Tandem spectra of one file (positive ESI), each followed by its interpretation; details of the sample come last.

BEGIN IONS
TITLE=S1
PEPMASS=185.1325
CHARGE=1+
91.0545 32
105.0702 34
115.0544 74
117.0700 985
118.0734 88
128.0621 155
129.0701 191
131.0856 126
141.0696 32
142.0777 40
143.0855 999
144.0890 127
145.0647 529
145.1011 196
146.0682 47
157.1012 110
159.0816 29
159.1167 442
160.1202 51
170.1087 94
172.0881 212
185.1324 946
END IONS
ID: Ion formula C14H17+; adduct and structure open. (p = 0.96). Elutes at 579 s.
Peak assignments: 185.1324 C14H17+ precursor; 157.1012 C12H13+ (C2H4 lost); 143.0855 C11H11+ (C3H6 lost); 129.0701 C10H9+ (C4H8 lost); 128.0621 C10H8+•; 117.0700 C9H9+ (C5H8 lost); 115.0544 C9H7+ (C5H10 lost)

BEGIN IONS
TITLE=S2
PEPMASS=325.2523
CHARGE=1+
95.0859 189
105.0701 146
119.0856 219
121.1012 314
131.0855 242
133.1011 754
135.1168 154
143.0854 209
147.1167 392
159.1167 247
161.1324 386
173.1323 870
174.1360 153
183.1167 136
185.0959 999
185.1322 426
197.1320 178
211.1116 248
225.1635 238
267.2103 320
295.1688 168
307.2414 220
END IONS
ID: Best ion formula, uncertain: C23H33O+. (p = 0.79). Elutes at 573 s.
Peak assignments: 267.2103 C20H27+ (C3H6O lost); 225.1635 C17H21+ (C6H12O lost); 211.1116 C15H15O+ (C8H18 lost); 197.1320 C15H17+ (C8H16O lost); 185.1322 C14H17+ (C9H16O lost); 185.0959 C13H13O+ (C10H20 lost); 183.1167 C14H15+ (C9H18O lost); 161.1324 C12H17+ (C11H16O lost); 143.0854 C11H11+ (C12H22O lost); 119.0856 C9H11+; 105.0701 C8H9+; 95.0859 C7H11+

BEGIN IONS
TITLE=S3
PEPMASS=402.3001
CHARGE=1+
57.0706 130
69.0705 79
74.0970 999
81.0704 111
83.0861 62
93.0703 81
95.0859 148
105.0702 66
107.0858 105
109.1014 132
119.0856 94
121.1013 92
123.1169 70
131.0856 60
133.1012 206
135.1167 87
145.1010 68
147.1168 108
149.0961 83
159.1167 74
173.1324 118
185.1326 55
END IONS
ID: Ion formula C25H40NO3+; adduct and structure open. (p = 1.00). Elutes at 580 s.
Peak assignments: 185.1326 C14H17+; 119.0856 C9H11+; 109.1014 C8H13+; 107.0858 C8H11+; 105.0702 C8H9+; 95.0859 C7H11+; 93.0703 C7H9+; 83.0861 C6H11+; 81.0704 C6H9+; 69.0705 C5H9+; 57.0706 C4H9+

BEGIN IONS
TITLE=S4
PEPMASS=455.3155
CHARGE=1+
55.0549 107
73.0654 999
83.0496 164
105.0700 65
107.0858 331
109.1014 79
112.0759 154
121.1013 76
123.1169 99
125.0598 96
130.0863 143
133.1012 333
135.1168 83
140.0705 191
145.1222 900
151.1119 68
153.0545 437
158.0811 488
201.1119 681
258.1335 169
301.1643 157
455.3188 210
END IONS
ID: Best ion formula, uncertain: C29H43O4+. (p = 0.79). Elutes at 570 s.
Peak assignments: 455.3188 C29H43O4+ precursor; 201.1119 C10H17O4+; 153.0545 C8H9O3+; 151.1119 C10H15O+; 145.1222 C8H17O2+; 125.0598 C7H9O2+; 109.1014 C8H13+; 107.0858 C8H11+; 105.0700 C8H9+; 83.0496 C5H7O+; 73.0654 C4H9O+; 55.0549 C4H7+

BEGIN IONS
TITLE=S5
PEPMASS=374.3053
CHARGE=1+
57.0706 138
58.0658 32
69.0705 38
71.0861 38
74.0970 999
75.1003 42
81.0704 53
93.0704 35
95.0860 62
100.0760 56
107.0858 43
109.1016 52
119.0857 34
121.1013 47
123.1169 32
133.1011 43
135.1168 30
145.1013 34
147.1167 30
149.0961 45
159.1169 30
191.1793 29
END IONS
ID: Ion formula C24H40NO2+; adduct and structure open. (p = 0.98). Elutes at 584 s.
Peak assignments: 109.1016 C8H13+; 107.0858 C8H11+; 100.0760 C5H10NO+; 95.0860 C7H11+; 81.0704 C6H9+; 74.0970 C4H12N+; 57.0706 C4H9+

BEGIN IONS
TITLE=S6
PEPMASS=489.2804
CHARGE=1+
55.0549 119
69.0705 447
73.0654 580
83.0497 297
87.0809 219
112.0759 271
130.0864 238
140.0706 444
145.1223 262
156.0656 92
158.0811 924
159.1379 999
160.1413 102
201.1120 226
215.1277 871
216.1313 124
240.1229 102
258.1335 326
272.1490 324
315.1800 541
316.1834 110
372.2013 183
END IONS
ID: Likely formula C23H37NO9 ([M+NH4]+, ion C23H41N2O9+). Likely class: Peptidomimetics. (p = 0.99). Elutes at 581 s.
Peak assignments: 372.2013 C18H30NO7+ (C5H11NO2 lost); 315.1800 C16H27O6+ (C7H14N2O3 lost); 272.1490 C13H22NO5+; 258.1335 C12H20NO5+; 240.1229 C12H18NO4+; 215.1277 C11H19O4+; 201.1120 C10H17O4+; 159.1379 C9H19O2+; 158.0811 C7H12NO3+; 156.0656 C7H10NO3+; 145.1223 C8H17O2+; 140.0706 C7H10NO2+; 130.0864 C6H12NO2+; 112.0759 C6H10NO+; 87.0809 C5H11O+; 83.0497 C5H7O+; 73.0654 C4H9O+; 69.0705 C5H9+; 55.0549 C4H7+

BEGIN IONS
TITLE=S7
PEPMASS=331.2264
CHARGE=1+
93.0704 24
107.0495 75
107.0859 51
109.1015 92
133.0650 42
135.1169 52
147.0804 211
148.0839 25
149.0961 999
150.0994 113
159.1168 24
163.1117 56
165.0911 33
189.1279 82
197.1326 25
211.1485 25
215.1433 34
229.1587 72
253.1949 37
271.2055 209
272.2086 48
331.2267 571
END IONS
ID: Level 3: related to the [M+H]+ ion of a known compound, CC(C)C1=CC2=CCC3C(C)(C(=O)O)CCCC3(C)C2CC1=O, with +CH2 (+14.0157 Da). Formula C21H30O3, [M+H]+. Treat the relationship as a lead only. Elutes at 581 s.
Peak assignments: 331.2267 C21H31O3+ precursor; 271.2055 C19H27O+ (C2H4O2 lost); 229.1587 C16H21O+ (C5H10O2 lost); 211.1485 C16H19+ (C5H12O3 lost); 197.1326 C15H17+ (C6H14O3 lost); 163.1117 C11H15O+ (C10H16O2 lost); 147.0804 C10H11O+ (C11H20O2 lost); 133.0650 C9H9O+ (C12H22O2 lost); 109.1015 C8H13+; 107.0859 C8H11+; 107.0495 C7H7O+; 93.0704 C7H9+

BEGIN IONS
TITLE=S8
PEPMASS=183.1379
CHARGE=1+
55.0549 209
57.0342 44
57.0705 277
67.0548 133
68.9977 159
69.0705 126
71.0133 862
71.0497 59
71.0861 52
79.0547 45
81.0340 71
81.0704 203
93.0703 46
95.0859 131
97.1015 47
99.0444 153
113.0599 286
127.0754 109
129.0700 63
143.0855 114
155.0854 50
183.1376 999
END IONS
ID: Likely formula C11H18O2 ([M+H]+, ion C11H19O2+). (p = 0.95). Elutes at 574 s.
Chance of each structure for C11H18O2 [M+H]+: 2-hexyl-2,3-dihydropyran-4-one, CCCCCCC1CC(=O)C=CO1 0.18; 4-hexyl-3-hydroxycyclopent-2-en-1-one, CCCCCCC1CC(=O)C=C1O 0.04; 3-methyl-2-pentyl-2,3-dihydropyran-4-one, CCCCCC1OC=CC(=O)C1C 0.04; 2-methyl-2-pentyl-3H-pyran-4-one, CCCCCC1(C)CC(=O)C=CO1 0.04; other 0.70
Peak assignments: 183.1376 C11H19O2+ precursor; 127.0754 C7H11O2+ (C4H8 lost); 113.0599 C6H9O2+ (C5H10 lost); 99.0444 C5H7O2+ (C6H12 lost); 97.1015 C7H13+ (C4H6O2 lost); 95.0859 C7H11+ (C4H8O2 lost); 93.0703 C7H9+ (C4H10O2 lost); 81.0704 C6H9+ (C5H10O2 lost); 81.0340 C5H5O+ (C6H14O lost); 79.0547 C6H7+ (C5H12O2 lost); 71.0861 C5H11+ (C6H8O2 lost); 71.0497 C4H7O+ (C7H12O lost); 71.0133 C3H3O2+ (C8H16 lost); 69.0705 C5H9+ (C6H10O2 lost); 68.9977 C3HO2+ (C8H18 lost); 67.0548 C5H7+ (C6H12O2 lost); 57.0705 C4H9+ (C7H10O2 lost); 57.0342 C3H5O+ (C8H14O lost); 55.0549 C4H7+ (C7H12O2 lost)

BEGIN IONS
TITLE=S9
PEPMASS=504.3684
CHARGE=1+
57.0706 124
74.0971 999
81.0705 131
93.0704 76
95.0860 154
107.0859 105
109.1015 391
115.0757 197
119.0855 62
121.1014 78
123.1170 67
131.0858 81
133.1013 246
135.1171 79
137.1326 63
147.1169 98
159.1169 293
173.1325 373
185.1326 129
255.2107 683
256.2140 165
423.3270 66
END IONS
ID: Ion formula C30H50NO5+; adduct and structure open. (p = 1.00). Elutes at 576 s.
Peak assignments: 423.3270 C29H43O2+ (CH7NO3 lost); 255.2107 C19H27+; 185.1326 C14H17+; 137.1326 C10H17+; 119.0855 C9H11+; 115.0757 C6H11O2+; 109.1015 C8H13+; 107.0859 C8H11+; 95.0860 C7H11+; 93.0704 C7H9+; 81.0705 C6H9+; 57.0706 C4H9+

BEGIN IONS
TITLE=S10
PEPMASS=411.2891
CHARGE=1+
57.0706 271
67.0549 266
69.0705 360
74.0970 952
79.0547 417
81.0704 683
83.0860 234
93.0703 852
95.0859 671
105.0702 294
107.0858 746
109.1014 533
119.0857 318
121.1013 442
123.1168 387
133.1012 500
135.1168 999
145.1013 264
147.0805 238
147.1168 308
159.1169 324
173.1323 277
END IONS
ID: Ion formula C27H39O3+; adduct and structure open. (p = 1.00). Elutes at 572 s.
Peak assignments: 147.0805 C10H11O+; 119.0857 C9H11+; 109.1014 C8H13+; 107.0858 C8H11+; 105.0702 C8H9+; 95.0859 C7H11+; 93.0703 C7H9+; 83.0860 C6H11+; 81.0704 C6H9+; 79.0547 C6H7+; 69.0705 C5H9+; 67.0549 C5H7+; 57.0706 C4H9+

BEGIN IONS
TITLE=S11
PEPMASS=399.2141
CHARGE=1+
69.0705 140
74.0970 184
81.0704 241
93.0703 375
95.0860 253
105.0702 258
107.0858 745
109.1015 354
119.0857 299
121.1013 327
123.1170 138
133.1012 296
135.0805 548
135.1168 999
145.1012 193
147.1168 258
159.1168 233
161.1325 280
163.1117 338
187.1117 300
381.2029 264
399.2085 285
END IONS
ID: Likely formula C22H32O5 ([M+Na]+, ion C22H32NaO5+). (p = 0.93). Elutes at 579 s.
Peak assignments: 187.1117 C13H15O+; 163.1117 C11H15O+; 161.1325 C12H17+; 135.0805 C9H11O+; 119.0857 C9H11+; 109.1015 C8H13+; 107.0858 C8H11+; 105.0702 C8H9+; 95.0860 C7H11+; 93.0703 C7H9+; 81.0704 C6H9+; 69.0705 C5H9+

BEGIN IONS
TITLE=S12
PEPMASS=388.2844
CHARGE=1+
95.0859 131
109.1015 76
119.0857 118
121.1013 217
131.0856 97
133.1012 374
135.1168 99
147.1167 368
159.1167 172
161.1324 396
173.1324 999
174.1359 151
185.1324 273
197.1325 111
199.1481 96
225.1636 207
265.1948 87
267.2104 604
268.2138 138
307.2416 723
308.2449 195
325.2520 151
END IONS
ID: Likely formula C24H34O3 ([M+NH4]+, ion C24H38NO3+). (p = 0.85). Elutes at 573 s.
Peak assignments: 307.2416 C23H31+ (CH7NO3 lost); 267.2104 C20H27+ (C4H11NO3 lost); 225.1636 C17H21+ (C7H17NO3 lost); 199.1481 C15H19+ (C9H19NO3 lost); 197.1325 C15H17+ (C9H21NO3 lost); 185.1324 C14H17+; 161.1324 C12H17+; 119.0857 C9H11+; 109.1015 C8H13+; 95.0859 C7H11+

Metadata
Source given for the study: environmental samples
MS platform: Q Exactive HF
Study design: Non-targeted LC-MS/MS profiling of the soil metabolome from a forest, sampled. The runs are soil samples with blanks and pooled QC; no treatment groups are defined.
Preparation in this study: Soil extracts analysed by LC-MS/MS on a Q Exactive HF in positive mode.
Method: positive mode LC-MS/MS, Q Exactive HF
Material: forest soil
Setting: forest
Dataset: Tuebingen Forest Soil Meta-Metabolome
